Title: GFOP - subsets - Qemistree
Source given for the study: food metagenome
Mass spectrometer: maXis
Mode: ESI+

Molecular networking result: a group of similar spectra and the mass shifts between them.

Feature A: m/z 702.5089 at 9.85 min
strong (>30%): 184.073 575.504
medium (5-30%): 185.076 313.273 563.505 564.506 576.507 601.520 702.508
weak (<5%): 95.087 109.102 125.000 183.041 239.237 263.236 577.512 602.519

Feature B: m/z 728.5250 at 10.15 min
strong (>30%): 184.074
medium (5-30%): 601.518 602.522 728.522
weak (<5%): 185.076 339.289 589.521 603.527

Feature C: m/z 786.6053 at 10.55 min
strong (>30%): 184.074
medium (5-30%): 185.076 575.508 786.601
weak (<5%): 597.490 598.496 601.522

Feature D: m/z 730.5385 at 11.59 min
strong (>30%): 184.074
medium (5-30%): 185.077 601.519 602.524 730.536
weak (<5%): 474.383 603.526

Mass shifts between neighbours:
B - A: 26.016 (+C2H2)
D - B: 2.013 (+H2)
C - B: 58.080 (+C4H10)

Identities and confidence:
A: [M+H]+ of PC 30:2, C38H72NO8P (rule-based lipid annotation).
B: phosphatidylcholine; PC 32:3; C40H74NO8P; [M+H]+.
D: Lipid: PC 32:2 (C40H76NO8P, [M+H]+). Sum composition; the individual chains are not resolved.
C: Lipid: PC 36:2 (C44H84NO8P, [M+H]+).
